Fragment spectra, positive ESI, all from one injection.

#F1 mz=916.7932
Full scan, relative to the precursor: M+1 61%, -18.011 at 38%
  95.085 [17%]
  121.101 [15%] = C9H13+
  243.210 [16%] = C18H27+
  261.220 [35%] = C18H29O+
  339.288 [16%] = C21H39O3+
  599.501 [100%] = C39H67O4+
  601.516 [19%] = C39H69O4+
  603.532 [64%] = C39H71O4+
  617.511 [28%] = C39H69O5+
  881.753 [74%] = C57H101O6+ (loss of H2O + NH3)
Result: Level 3: C57H102O7 | [M+NH4]+ | TG 54:4;O or isomer. Only the total of carbons and double bonds is known. Class: triacylglycerol. tR 97 s. Collision energy 35.

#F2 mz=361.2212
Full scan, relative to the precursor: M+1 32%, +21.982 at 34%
  68.997 [4%] = C3HO2+
  71.085 [18%]
  85.101 [9%]
  103.075 [3%]
  111.007 [4%] = C5H3O3+
  129.018 [100%] = C5H5O4+
  139.002 [5%]
  156.849 [3%]
  157.012 [6%] = C6H5O5+
  185.080 [45%] = C9H13O4+
Result: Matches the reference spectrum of Tributyl citrate. Formula C18H32O7, ion [M+H]+, structure CCCCOC(=O)CC(O)(CC(=O)OCCCC)C(=O)OCCCC. No standard was run, so an isomer is possible. Compound class: Carboxylic acids and derivatives. tR 100 s. Collision energy 35.

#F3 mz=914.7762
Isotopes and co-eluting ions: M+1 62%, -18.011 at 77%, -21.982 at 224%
  95.085 [25%] = C7H11+
  121.101 [20%] = C9H13+
  261.220 [18%] = C18H29O+
  277.215 [44%] = C18H29O2+
  597.486 [51%] = C39H65O4+
  599.502 [28%] = C39H67O4+
  601.517 [43%] = C39H69O4+
  603.533 [55%] = C39H71O4+
  615.496 [100%] = C39H67O5+
  879.740 [86%] = C57H99O6+ (loss of H2O + NH3)
Result: C57H104NO7+; most likely C57H100O7 as [M+NH4]+. No structure assigned. Likely class: Glycerolipids. (p = 0.92). tR 101 s. Collision energy 35.

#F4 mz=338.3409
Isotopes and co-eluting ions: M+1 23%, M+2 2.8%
  69.069 [63%] = C5H9+
  71.085 [24%] = C5H11+
  81.069 [33%] = C6H9+
  83.085 [61%] = C6H11+
  95.085 [35%] = C7H11+
  97.101 [53%] = C7H13+
  135.116 [26%] = C10H15+
  303.303 [31%] = C22H39+ (loss of H2O + NH3)
  321.314 [37%] = C22H41O+ (loss of NH3)
  338.340 [100%] = precursor
Result: Composition C22H44NO+; not identified further. May be an in-source fragment. (p = 1.00). tR 101 s. Collision energy 35.

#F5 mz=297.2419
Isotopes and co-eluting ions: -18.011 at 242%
  69.070 [48%] = C5H9+
  71.085 [48%] = C5H11+
  76.967 [48%]
  81.069 [94%] = C6H9+
  93.070 [63%] = C7H9+
  95.085 [100%] = C7H11+
  107.085 [94%] = C8H11+
  123.116 [49%] = C9H15+
  194.987 [50%]
  279.231 [76%] = C18H31O2+ (loss of H2O)
Result: Composition C18H33O3+; not identified further. (p = 0.99). tR 102 s. Collision energy 35.

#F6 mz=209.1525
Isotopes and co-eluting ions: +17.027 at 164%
  55.054 [39%] = C4H7+
  67.054 [47%] = C5H7+
  69.069 [28%] = C5H9+
  79.054 [51%] = C6H7+
  81.069 [100%] = C6H9+
  91.054 [24%] = C7H7+
  93.069 [31%] = C7H9+
  95.085 [76%] = C7H11+
  107.085 [26%] = C8H11+
  209.153 [26%] = precursor
Result: Composition C13H21O2+; not identified further. (p = 1.00). tR 102 s. Collision energy 35.

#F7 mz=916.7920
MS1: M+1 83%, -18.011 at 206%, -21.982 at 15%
  93.069 [12%]
  95.085 [16%]
  243.210 [12%] = C18H27+
  261.220 [29%] = C18H29O+
  339.288 [20%] = C21H39O3+
  599.502 [100%] = C39H67O4+
  601.515 [21%] = C39H69O4+
  603.533 [67%] = C39H71O4+
  617.512 [50%] = C39H69O5+
  881.757 [55%] = C57H101O6+ (loss of H2O + NH3)
Result: Tentative: TG 54:4;O (C57H102O7, [M+NH4]+). Sum composition; the individual chains are not resolved. tR 103 s. Collision energy 35.

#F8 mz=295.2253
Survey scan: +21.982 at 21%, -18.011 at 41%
  67.054 [52%] = C5H7+
  81.033 [52%] = C5H5O+
  81.069 [70%] = C6H9+
  93.069 [57%] = C7H9+
  95.049 [43%] = C6H7O+
  95.085 [44%] = C7H11+
  107.085 [42%] = C8H11+
  133.101 [44%] = C10H13+
  151.111 [42%] = C10H15O+
  277.215 [100%] = C18H29O2+ (loss of H2O)
Result: Composition C18H31O3+; not identified further. (p = 1.00). tR 103 s. Collision energy 35.

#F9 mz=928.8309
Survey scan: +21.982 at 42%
  95.085 [14%] = C7H11+
  299.811 [12%]
  580.643 [12%]
  601.340 [13%]
  601.517 [64%] = C39H69O4+
  603.531 [24%] = C39H71O4+
  629.547 [100%] = C41H73O4+
  631.564 [54%] = C41H75O4+
  835.951 [12%]
  921.016 [13%]
Result: Level 3: TG 56:4 | C59H106O6 | [M+NH4]+. Sum composition; the individual chains are not resolved. tR 103 s. Collision energy 35.

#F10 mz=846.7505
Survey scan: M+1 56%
  95.085 [21%] = C7H11+
  97.100 [9%] = C7H13+
  109.100 [11%] = C8H13+
  135.116 [11%] = C10H15+
  547.470 [83%] = C35H63O4+
  549.486 [91%] = C35H65O4+
  573.486 [67%] = C37H65O4+
  575.501 [100%] = C37H67O4+
  601.517 [31%] = C39H69O4+
  603.532 [13%] = C39H71O4+
Result: Lipid: TG 50:3 (C53H96O6, [M+NH4]+). Only the total of carbons and double bonds is known. tR 105 s. Collision energy 35.

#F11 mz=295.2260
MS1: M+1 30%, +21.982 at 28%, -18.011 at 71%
  67.054 [80%] = C5H7+
  69.069 [79%] = C5H9+
  81.069 [100%] = C6H9+
  93.069 [53%] = C7H9+
  95.085 [84%] = C7H11+
  107.085 [48%] = C8H11+
  109.101 [79%] = C8H13+
  121.101 [58%] = C9H13+
  123.116 [46%] = C9H15+
  132.044 [98%]
Result: Composition C18H31O3+; not identified further. (p = 1.00). tR 105 s. Collision energy 35.

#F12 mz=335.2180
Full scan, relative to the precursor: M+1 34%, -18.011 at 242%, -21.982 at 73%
  72.088 [5%]
  76.090 [5%]
  81.069 [6%] = C6H9+
  89.059 [9%]
  93.069 [6%] = C7H9+
  123.116 [5%] = C9H15+
  124.026 [5%]
  335.218 [100%] = precursor
Result: C18H32NaO4+; most likely C18H32O4 as [M+Na]+. No structure assigned. This ion alone may not settle the call. (p = 0.92). tR 106 s. Collision energy 35.

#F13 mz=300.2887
  57.070 [18%] = C4H9+
  62.060 [100%] = C2H8NO+
  85.101 [9%] = C6H13+
  89.059 [23%]
  121.064 [9%]
  133.085 [15%]
  149.095 [13%]
  282.278 [9%] = C18H36NO+ (loss of H2O)
  283.263 [12%] = C18H35O2+ (loss of NH3)
  300.288 [18%] = precursor
Result: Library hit: Palmitoylethanolamide; C18H37NO2; [M+H]+; C(CC)CCCCCCCCCCCCC(=O)NCCO. Chain, branch and double-bond positions are not determined. Compound class: Organic acids and derivatives > Carboximidic acids and derivatives. tR 106 s. Collision energy 35.

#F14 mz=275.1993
  57.070 [88%] = C4H9+
  71.085 [46%] = C5H11+
  81.069 [41%] = C6H9+
  85.101 [79%] = C6H13+
  93.069 [51%] = C7H9+
  131.085 [63%] = C10H11+
  159.116 [43%] = C12H15+
  215.179 [40%] = C16H23+ (loss of C2H4O2)
  257.189 [55%] = C18H25O+ (loss of H2O)
  275.200 [100%] = precursor
Result: Composition C18H27O2+; not identified further. (p = 0.99). tR 107 s. Collision energy 35.

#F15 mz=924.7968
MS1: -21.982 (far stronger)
  124.042 [26%]
  190.137 [27%]
  224.116 [29%]
  339.288 [31%] = C21H39O3+
  575.502 [41%] = C37H67O4+
  577.515 [51%] = C37H69O4+
  603.530 [100%] = C39H71O4+
  625.516 [79%] = C41H69O4+
  627.534 [75%]
  651.534 [44%]
Result: C59H106NO6+; most likely C59H102O6 as [M+NH4]+. No structure assigned. (p = 1.00). tR 107 s. Collision energy 35.

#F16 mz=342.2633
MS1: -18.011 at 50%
  67.054 [36%] = C5H7+
  69.069 [31%] = C5H9+
  81.069 [30%] = C6H9+
  95.085 [33%] = C7H11+
  109.101 [21%] = C8H13+
  121.101 [17%] = C9H13+
  183.137 [36%] = C11H19O2+
  251.236 [16%] = C17H31O+ (loss of C2H5NO3)
  279.231 [100%] = C18H31O2+ (loss of CH5NO2)
  324.253 [19%] = C19H34NO3+ (loss of H2O)
Result: Composition C19H36NO4+; not identified further. (p = 0.99). tR 109 s. Collision energy 35.

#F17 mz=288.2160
  57.070 [59%] = C4H9+
  85.064 [100%] = C5H9O+
  88.039 [70%] = C3H6NO2+
  95.085 [33%] = C7H11+
  109.101 [37%] = C8H13+
  171.137 [51%] = C10H19O2+
  186.855 [23%]
  187.111 [24%]
  204.790 [22%]
  271.205 [89%]
Result: Composition C15H30NO4+; not identified further. (p = 0.96). tR 111 s. Collision energy 35.

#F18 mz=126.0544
  53.038 [9%] = C4H5+ (loss of C2H3NO2)
  54.034 [4%] = C3H4N+ (loss of C3H4O2)
  55.054 [3%] = C4H7+ (loss of C2HNO2)
  56.049 [5%] = C3H6N+ (loss of C3H2O2)
  70.065 [3%] = C4H8N+ (loss of C2O2)
  71.012 [6%] = C3H3O2+ (loss of C3H5N)
  80.049 [4%] = C5H6N+ (loss of CH2O2)
  81.033 [5%] = C5H5O+ (loss of CH3NO)
  108.044 [3%] = C6H6NO+ (loss of H2O)
  126.054 [100%] = precursor
Result: C6H8NO2+; most likely C6H7NO2 as [M+H]+. No structure assigned. (p = 0.99). tR 111 s. Collision energy 35.
Structure candidates for C6H7NO2 [M+H]+, most likely first: 2-methyl-4H-1,4-oxazepin-5-one, CC1=CNC(=O)C=CO1, p=0.06; Cc1occc(=O)c1N (in silico), p=0.04; Cc1c(N)occc1=O (in silico), p=0.03; something else, p=0.87

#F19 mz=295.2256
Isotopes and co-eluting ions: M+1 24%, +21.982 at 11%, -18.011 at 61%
  67.054 [81%] = C5H7+
  69.069 [44%] = C5H9+
  79.054 [48%] = C6H7+
  81.069 [100%] = C6H9+
  83.085 [50%] = C6H11+
  93.069 [72%] = C7H9+
  95.085 [64%] = C7H11+
  107.085 [48%] = C8H11+
  109.101 [43%] = C8H13+
  277.215 [95%] = C18H29O2+ (loss of H2O)
Result: Composition C18H31O3+; not identified further. (p = 1.00). tR 111 s. Collision energy 35.

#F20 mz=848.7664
  89.059 [17%]
  105.069 [39%] = C8H9+
  133.085 [23%]
  225.126 [20%] = C16H17O+
  373.216 [13%]
  549.485 [100%] = C35H65O4+
  551.501 [18%] = C35H67O4+
  575.501 [82%] = C37H67O4+
  577.517 [45%] = C37H69O4+
  603.532 [18%] = C39H71O4+
Result: Ion formula probably C53H102NO6+. tR 112 s. Collision energy 35.

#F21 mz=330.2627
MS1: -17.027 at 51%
  67.054 [60%] = C5H7+
  81.069 [62%] = C6H9+
  93.069 [31%] = C7H9+
  95.085 [49%] = C7H11+
  97.101 [39%] = C7H13+
  107.085 [32%] = C8H11+
  109.101 [38%] = C8H13+
  125.096 [38%] = C8H13O+
  189.111 [37%] = C9H17O4+
  277.215 [100%] = C18H29O2+ (loss of 2 H2O + NH3)
Result: C18H36NO4+; most likely C18H32O4 as [M+NH4]+. No structure assigned. (p = 0.95). tR 113 s. Collision energy 35.

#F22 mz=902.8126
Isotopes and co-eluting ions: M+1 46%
  95.085 [5%] = C7H11+
  109.100 [3%]
  121.100 [3%]
  135.116 [2%]
  265.251 [4%]
  601.516 [7%] = C39H69O4+
  602.519 [3%]
  603.532 [100%] = C39H71O4+
  604.536 [2%]
  605.545 [7%] = C39H73O4+
Result: [M+NH4]+ of TG 54:3, C57H104O6 (rule-based lipid annotation). tR 113 s. Collision energy 35.

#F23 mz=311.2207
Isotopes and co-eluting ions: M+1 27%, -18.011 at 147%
  67.054 [70%] = C5H7+
  79.054 [51%] = C6H7+
  81.069 [97%] = C6H9+
  93.069 [51%] = C7H9+
  95.085 [73%] = C7H11+
  107.085 [49%] = C8H11+
  111.080 [55%] = C7H11O+
  123.080 [53%] = C8H11O+
  275.200 [100%] = C18H27O2+ (loss of 2 H2O)
  293.210 [74%] = C18H29O3+ (loss of H2O)
Result: Composition C18H31O4+; not identified further. (p = 1.00). tR 113 s. Collision energy 35.

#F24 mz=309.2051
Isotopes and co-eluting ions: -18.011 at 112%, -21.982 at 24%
  59.049 [81%]
  67.054 [58%] = C5H7+
  79.054 [64%] = C6H7+
  81.069 [100%] = C6H9+
  93.069 [86%] = C7H9+
  101.023 [51%]
  119.085 [71%] = C9H11+
  121.101 [86%] = C9H13+
  273.184 [85%] = C18H25O2+ (loss of 2 H2O)
  291.194 [75%] = C18H27O3+ (loss of H2O)
Result: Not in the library, but it fragments like FA 18:3;O offset by +13.9793 = +O -H2. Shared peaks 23, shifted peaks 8. So [M+H]+ of C18H28O4. Treat the relationship as a lead only. tR 113 s. Collision energy 35.

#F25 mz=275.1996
  81.069 [34%] = C6H9+
  91.054 [45%] = C7H7+
  93.069 [48%] = C7H9+
  95.085 [35%] = C7H11+
  105.069 [46%] = C8H9+
  119.085 [36%] = C9H11+
  131.085 [65%] = C10H11+
  145.101 [67%] = C11H13+
  215.178 [34%] = C16H23+ (loss of C2H4O2)
  275.199 [100%] = precursor
Result: Composition C18H27O2+; not identified further. (p = 1.00) Co-elutes with F23, which gives this ion as a fragment: possibly formed in the source. tR 114 s. Collision energy 35.

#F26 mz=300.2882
  62.060 [52%] = C2H8NO+
  76.008 [34%]
  81.070 [34%] = C6H9+
  89.059 [100%]
  95.085 [35%] = C7H11+
  133.085 [73%]
  223.110 [39%]
  264.193 [39%]
  282.206 [38%]
  296.153 [34%]
Result: Level 3: NAE 16:0 | C18H37NO2 | [M+H]+. The spectrum gives chain length, not branching or attachment site. tR 114 s. Collision energy 35.

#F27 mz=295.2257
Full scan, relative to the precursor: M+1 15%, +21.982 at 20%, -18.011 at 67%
  67.054 [72%] = C5H7+
  69.070 [48%] = C5H9+
  79.054 [50%] = C6H7+
  81.069 [100%] = C6H9+
  93.069 [68%] = C7H9+
  95.085 [65%] = C7H11+
  107.085 [49%] = C8H11+
  109.064 [91%] = C7H9O+
  109.101 [43%] = C8H13+
  277.216 [88%] = C18H29O2+ (loss of H2O)
Result: Composition C18H31O3+; not identified further. (p = 1.00). tR 114 s. Collision energy 35.

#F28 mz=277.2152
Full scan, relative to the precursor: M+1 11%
  67.054 [45%] = C5H7+
  79.054 [67%] = C6H7+
  81.069 [54%] = C6H9+
  93.069 [100%] = C7H9+
  95.085 [47%] = C7H11+
  105.069 [41%] = C8H9+
  107.085 [44%] = C8H11+
  133.101 [45%] = C10H13+
  135.116 [45%] = C10H15+
  277.215 [88%] = precursor
Result: Composition C18H29O2+; not identified further. May be an in-source fragment. (p = 1.00). tR 115 s. Collision energy 35.

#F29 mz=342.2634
  67.054 [42%] = C5H7+
  69.069 [43%] = C5H9+
  71.085 [28%] = C5H11+
  81.070 [28%] = C6H9+
  83.085 [29%] = C6H11+
  95.085 [40%] = C7H11+
  109.101 [52%] = C8H13+
  183.137 [92%] = C11H19O2+
  251.236 [49%] = C17H31O+ (loss of C2H5NO3)
  279.231 [100%] = C18H31O2+ (loss of CH5NO2)
Result: Composition C19H36NO4+; not identified further. (p = 0.99). tR 115 s. Collision energy 35.

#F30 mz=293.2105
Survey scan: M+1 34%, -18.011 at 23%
  67.054 [50%] = C5H7+
  79.054 [50%] = C6H7+
  81.069 [71%] = C6H9+
  91.054 [50%] = C7H7+
  93.069 [70%] = C7H9+
  95.049 [54%] = C6H7O+
  95.085 [76%] = C7H11+
  105.069 [49%] = C8H9+
  275.200 [69%] = C18H27O2+ (loss of H2O)
  293.210 [100%] = precursor
Result: Composition C18H29O3+; not identified further. Likely class: Fatty Acyls. (p = 1.00). tR 115 s. Collision energy 35.

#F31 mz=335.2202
  79.054 [19%] = C6H7+
  95.049 [17%] = C6H7O+
  95.085 [16%] = C7H11+
  105.069 [20%] = C8H9+
  107.049 [17%] = C7H7O+
  121.064 [17%] = C8H9O+
  161.095 [18%] = C11H13O+
  299.200 [42%] = C20H27O2+ (loss of 2 H2O)
  317.210 [36%] = C20H29O3+ (loss of H2O)
  335.219 [100%] = precursor
Result: Composition C20H31O4+; not identified further. (p = 1.00). tR 115 s. Collision energy 35.

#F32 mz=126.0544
  53.038 [7%] = C4H5+ (loss of C2H3NO2)
  54.033 [3%] = C3H4N+ (loss of C3H4O2)
  56.049 [6%] = C3H6N+ (loss of C3H2O2)
  70.065 [3%] = C4H8N+ (loss of C2O2)
  71.012 [7%] = C3H3O2+ (loss of C3H5N)
  80.049 [5%] = C5H6N+ (loss of CH2O2)
  81.033 [6%] = C5H5O+ (loss of CH3NO)
  108.044 [4%] = C6H6NO+ (loss of H2O)
  109.028 [3%] = C6H5O2+ (loss of NH3)
  126.054 [100%] = precursor
Result: C6H8NO2+; most likely C6H7NO2 as [M+H]+. No structure assigned. (p = 0.99). tR 116 s. Collision energy 35.
Structure candidates for C6H7NO2 [M+H]+, most likely first: 2-methyl-4H-1,4-oxazepin-5-one, CC1=CNC(=O)C=CO1, p=0.06; Cc1occc(=O)c1N (in silico), p=0.04; Cc1c(N)occc1=O (in silico), p=0.03; something else, p=0.87

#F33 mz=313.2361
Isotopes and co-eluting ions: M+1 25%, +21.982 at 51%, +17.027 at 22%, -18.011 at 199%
  67.054 [47%] = C5H7+
  71.085 [57%] = C5H11+
  81.069 [64%] = C6H9+
  86.060 [38%]
  95.085 [62%] = C7H11+
  99.080 [36%] = C6H11O+
  109.101 [39%] = C8H13+
  141.127 [95%] = C9H17O+
  277.215 [90%] = C18H29O2+ (loss of 2 H2O)
  295.226 [100%] = C18H31O3+ (loss of H2O)
Result: Composition C18H33O4+; not identified further. (p = 1.00). tR 116 s. Collision energy 35.

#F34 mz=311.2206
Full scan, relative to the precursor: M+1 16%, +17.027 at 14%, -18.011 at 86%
  67.054 [87%] = C5H7+
  71.085 [64%] = C5H11+
  79.054 [87%] = C6H7+
  81.069 [87%] = C6H9+
  93.069 [91%] = C7H9+
  95.085 [89%] = C7H11+
  107.085 [64%] = C8H11+
  111.080 [83%] = C7H11O+
  275.200 [100%] = C18H27O2+ (loss of 2 H2O)
  293.210 [89%] = C18H29O3+ (loss of H2O)
Result: Composition C18H31O4+; not identified further. (p = 1.00). tR 116 s. Collision energy 35.

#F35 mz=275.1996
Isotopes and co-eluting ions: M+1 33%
  67.054 [43%] = C5H7+
  69.070 [40%] = C5H9+
  79.054 [48%] = C6H7+
  95.085 [46%] = C7H11+
  105.069 [83%] = C8H9+
  119.085 [53%] = C9H11+
  131.085 [68%] = C10H11+
  133.100 [45%] = C10H13+
  145.100 [72%] = C11H13+
  275.200 [100%] = precursor
Result: Composition C18H27O2+; not identified further. (p = 1.00). tR 116 s. Collision energy 35.

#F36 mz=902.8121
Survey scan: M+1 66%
  95.085 [7%] = C7H11+
  97.101 [2%]
  109.100 [3%]
  121.100 [4%]
  135.116 [3%]
  265.251 [4%]
  339.288 [2%]
  601.516 [8%] = C39H69O4+
  603.532 [100%] = C39H71O4+
  605.546 [7%] = C39H73O4+
Result: triacylglycerol; TG 54:3; C57H104O6; [M+NH4]+. Sum composition; the individual chains are not resolved. tR 117 s. Collision energy 35.

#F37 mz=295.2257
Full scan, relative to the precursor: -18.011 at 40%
  67.054 [73%] = C5H7+
  69.070 [39%] = C5H9+
  81.069 [81%] = C6H9+
  83.085 [46%] = C6H11+
  93.069 [55%] = C7H9+
  95.085 [50%] = C7H11+
  109.064 [49%] = C7H9O+
  121.101 [45%] = C9H13+
  277.215 [100%] = C18H29O2+ (loss of H2O)
  295.226 [57%] = precursor
Result: Composition C18H31O3+; not identified further. Likely class: Fatty Acyls. (p = 1.00). tR 117 s. Collision energy 35.

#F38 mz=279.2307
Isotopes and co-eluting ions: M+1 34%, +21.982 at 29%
  67.054 [89%] = C5H7+
  81.069 [100%] = C6H9+
  93.069 [39%] = C7H9+
  95.085 [67%] = C7H11+
  107.085 [34%] = C8H11+
  109.101 [35%] = C8H13+
  121.101 [32%] = C9H13+
  149.023 [53%]
  219.056 [91%]
  279.231 [21%] = precursor
Result: Composition C18H31O2+; not identified further. (p = 1.00). tR 118 s. Collision energy 35.

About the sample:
Species: Homo sapiens
Instrument: Obitrap ID-X Tribrid
Decomposition stage: Fresh
Material: tibial bone
Time: 2-10 days (fresh, pre-placement)
Method: HILIC, positive ESI, metabolomics
Clinical group: deceased body donor
Study: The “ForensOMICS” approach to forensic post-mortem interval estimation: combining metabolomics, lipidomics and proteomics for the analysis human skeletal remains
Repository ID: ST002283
